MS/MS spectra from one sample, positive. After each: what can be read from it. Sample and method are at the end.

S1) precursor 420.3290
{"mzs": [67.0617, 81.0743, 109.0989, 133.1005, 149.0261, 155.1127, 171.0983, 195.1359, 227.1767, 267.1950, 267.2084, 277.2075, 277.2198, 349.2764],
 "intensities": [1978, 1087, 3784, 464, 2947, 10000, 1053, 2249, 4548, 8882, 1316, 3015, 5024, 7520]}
Unassigned. Elutes at 23.2 min.

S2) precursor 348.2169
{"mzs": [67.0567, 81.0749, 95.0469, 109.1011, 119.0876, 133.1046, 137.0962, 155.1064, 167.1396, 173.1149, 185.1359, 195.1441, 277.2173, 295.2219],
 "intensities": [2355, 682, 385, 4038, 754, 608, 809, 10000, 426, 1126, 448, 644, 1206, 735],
 "annotation": ["", "", "", "C8H13+", "", "", "C9H13O+", "C9H15O2+ (C11H15NO2 lost)", "", "", "", "", "C18H29O2+ (C2HNO2 lost)", ""]}
Composition C20H30NO4+; not identified further. (p = 0.96). Elutes at 23.3 min.

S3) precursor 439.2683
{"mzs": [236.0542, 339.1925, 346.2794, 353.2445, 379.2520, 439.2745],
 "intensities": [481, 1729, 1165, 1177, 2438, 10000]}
Unassigned. Elutes at 23.6 min.

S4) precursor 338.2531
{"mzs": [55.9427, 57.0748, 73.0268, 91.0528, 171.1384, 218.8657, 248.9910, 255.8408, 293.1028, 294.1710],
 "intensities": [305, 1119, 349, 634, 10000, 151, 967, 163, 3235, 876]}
Not annotated. Elutes at 23.9 min.

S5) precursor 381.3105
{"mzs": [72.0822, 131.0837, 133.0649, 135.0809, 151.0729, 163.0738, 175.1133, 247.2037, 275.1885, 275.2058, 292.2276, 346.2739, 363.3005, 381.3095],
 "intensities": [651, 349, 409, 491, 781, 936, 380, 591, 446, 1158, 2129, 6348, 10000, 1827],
 "annotation": ["", "", "C9H9O+", "C9H11O+", "", "", "", "C12H27N2O3+ (C10H14 lost)", "", "", "C18H30NO2+ (C4H11NO lost)", "C22H36NO2+ (H2O + NH3 lost)", "C22H39N2O2+ (H2O lost)", "C22H41N2O3+ (precursor)"]}
Composition C22H41N2O3+; not identified further. (p = 0.98). Elutes at 23.9 min.

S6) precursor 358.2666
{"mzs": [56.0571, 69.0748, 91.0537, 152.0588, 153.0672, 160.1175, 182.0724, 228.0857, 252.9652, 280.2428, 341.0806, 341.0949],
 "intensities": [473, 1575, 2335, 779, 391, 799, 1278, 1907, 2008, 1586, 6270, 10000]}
Unknown. Elutes at 24.2 min.

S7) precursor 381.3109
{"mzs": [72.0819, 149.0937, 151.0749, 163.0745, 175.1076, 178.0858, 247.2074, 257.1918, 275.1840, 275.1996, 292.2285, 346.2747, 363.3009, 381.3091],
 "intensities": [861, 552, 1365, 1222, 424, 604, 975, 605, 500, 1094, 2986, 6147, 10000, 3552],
 "annotation": ["C4H10N+", "", "C9H11O2+", "C10H11O2+", "C7H15N2O3+", "C10H12NO2+", "C17H27O+ (C5H14N2O2 lost)", "", "", "", "C18H30NO2+ (C4H11NO lost)", "C22H36NO2+ (H2O + NH3 lost)", "C22H39N2O2+ (H2O lost)", "C22H41N2O3+ (precursor)"]}
Composition C22H41N2O3+; not identified further. (p = 0.98). Elutes at 24.3 min.

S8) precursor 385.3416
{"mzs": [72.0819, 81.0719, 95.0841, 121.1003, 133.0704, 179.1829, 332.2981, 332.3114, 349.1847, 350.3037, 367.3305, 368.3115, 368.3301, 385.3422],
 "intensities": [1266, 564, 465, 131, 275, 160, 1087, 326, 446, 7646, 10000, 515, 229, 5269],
 "annotation": ["C4H10N+", "", "", "", "", "", "", "", "", "C22H40NO2+ (H2O + NH3 lost)", "C22H43N2O2+ (H2O lost)", "", "", "C22H45N2O3+ (precursor)"]}
C22H45N2O3+; most likely C22H44N2O3 as [M+H]+. No structure assigned. (p = 0.96). Elutes at 24.3 min.

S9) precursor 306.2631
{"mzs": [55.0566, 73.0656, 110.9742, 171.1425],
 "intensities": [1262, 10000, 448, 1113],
 "annotation": ["", "C4H9O+", "", ""]}
Composition C16H36NO4+; not identified further. (p = 0.98). Elutes at 24.5 min.

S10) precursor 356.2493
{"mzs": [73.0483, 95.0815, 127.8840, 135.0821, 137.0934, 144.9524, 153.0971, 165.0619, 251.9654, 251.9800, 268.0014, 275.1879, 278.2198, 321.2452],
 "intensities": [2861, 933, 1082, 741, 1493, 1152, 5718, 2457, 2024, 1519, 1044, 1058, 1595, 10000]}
No confident match or formula. Elutes at 24.8 min.

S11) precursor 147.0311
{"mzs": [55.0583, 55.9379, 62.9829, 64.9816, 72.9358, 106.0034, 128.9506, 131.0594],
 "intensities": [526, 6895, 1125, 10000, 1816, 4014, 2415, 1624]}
No confident match or formula. Elutes at 25.4 min.

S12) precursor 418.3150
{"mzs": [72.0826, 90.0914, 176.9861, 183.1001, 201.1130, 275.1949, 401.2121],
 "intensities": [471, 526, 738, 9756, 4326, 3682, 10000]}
No confident match or formula. Elutes at 25.4 min.

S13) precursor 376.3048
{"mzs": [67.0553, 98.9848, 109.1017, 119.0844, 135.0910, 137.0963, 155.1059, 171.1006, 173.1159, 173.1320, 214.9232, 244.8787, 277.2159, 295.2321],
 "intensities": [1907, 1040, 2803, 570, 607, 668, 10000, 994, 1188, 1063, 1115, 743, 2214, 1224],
 "annotation": ["C5H7+", "", "C8H13+", "", "", "C9H13O+", "C9H15O2+", "", "", "C13H17+", "", "", "C18H29O2+ (C2H13NO3 lost)", ""]}
Composition C20H42NO5+; not identified further. (p = 0.92). Elutes at 26.0 min.

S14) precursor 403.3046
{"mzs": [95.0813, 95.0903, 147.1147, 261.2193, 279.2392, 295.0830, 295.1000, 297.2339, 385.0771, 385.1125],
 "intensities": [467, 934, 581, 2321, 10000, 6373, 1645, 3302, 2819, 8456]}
Unassigned. Elutes at 27.1 min.

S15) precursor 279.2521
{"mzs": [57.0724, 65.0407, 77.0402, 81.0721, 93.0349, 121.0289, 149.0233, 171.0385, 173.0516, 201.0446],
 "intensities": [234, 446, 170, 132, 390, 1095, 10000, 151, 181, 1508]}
No confident match or formula. Elutes at 27.1 min.

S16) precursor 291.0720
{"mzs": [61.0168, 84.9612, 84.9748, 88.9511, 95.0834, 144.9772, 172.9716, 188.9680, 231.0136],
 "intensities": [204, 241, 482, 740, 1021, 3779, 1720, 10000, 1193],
 "annotation": ["", "", "C3HOS+", "C2HS2+", "", "C5H5OS2+ (C7H14O3 lost)", "", "C6H5O3S2+ (C6H14O lost)", "C9H11O3S2+ (C3H8O lost)"]}
C12H19O4S2+; most likely C12H18O4S2 as [M+H]+. No structure assigned. (p = 0.95). Elutes at 27.2 min.
Candidates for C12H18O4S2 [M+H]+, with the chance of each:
  Isoprothiolane, CC(C)OC(=O)C(C(=O)OC(C)C)=C1SCCS1 (10%)
  other (90%)

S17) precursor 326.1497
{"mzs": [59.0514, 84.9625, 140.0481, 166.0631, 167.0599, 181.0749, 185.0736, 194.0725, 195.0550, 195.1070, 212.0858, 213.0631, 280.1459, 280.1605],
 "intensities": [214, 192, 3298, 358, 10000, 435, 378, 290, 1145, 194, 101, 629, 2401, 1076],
 "annotation": ["", "", "C7H8O3+•", "", "C11H7N2+ (C7H13NO3 lost)", "", "", "", "C12H7N2O+ (C6H13NO2 lost)", "", "", "", "C17H18N3O+ (CH2O2 lost)", ""]}
C18H20N3O3+; most likely C18H19N3O3 as [M+H]+. No structure assigned. (p = 0.98). Elutes at 27.4 min.

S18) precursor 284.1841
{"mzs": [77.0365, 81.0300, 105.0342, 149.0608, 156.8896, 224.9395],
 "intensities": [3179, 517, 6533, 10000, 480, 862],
 "annotation": ["", "", "C7H5O+ (C8H21NO3 lost)", "C9H9O2+ (C6H17NO2 lost)", "", ""]}
Composition C15H26NO4+; not identified further. (p = 0.98). Elutes at 28.1 min.

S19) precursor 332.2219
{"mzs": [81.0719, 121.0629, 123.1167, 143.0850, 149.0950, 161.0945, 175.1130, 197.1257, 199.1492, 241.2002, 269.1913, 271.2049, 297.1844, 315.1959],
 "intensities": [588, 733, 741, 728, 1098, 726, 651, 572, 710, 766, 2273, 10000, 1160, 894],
 "annotation": ["", "", "C9H15+", "C11H11+ (C9H19NO3 lost)", "", "", "C12H15O+ (C8H15NO2 lost)", "", "C15H19+ (C5H11NO3 lost)", "", "C19H25O+ (CH5NO2 lost)", "C19H27O+ (CH3NO2 lost)", "C20H25O2+ (H2O + NH3 lost)", "C20H27O3+ (NH3 lost)"]}
Composition C20H30NO3+; not identified further. (p = 0.99). Elutes at 28.6 min.

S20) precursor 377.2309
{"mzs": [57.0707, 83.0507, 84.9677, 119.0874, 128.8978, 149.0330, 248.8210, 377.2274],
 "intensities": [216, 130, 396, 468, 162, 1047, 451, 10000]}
Unassigned. Elutes at 29.0 min.

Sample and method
Source given for the study: vinegar
Acquired on: Agilent 5977B,  TripleTOF5600
Material: commercial vinegar
Title: Comprehensive Metabolomic Comparison of Five Cereal Vinegars Using Non-Targeted and Chemical Isotope Labeling LC-MS Analysis
Keywords: GC-MS, LC-MS
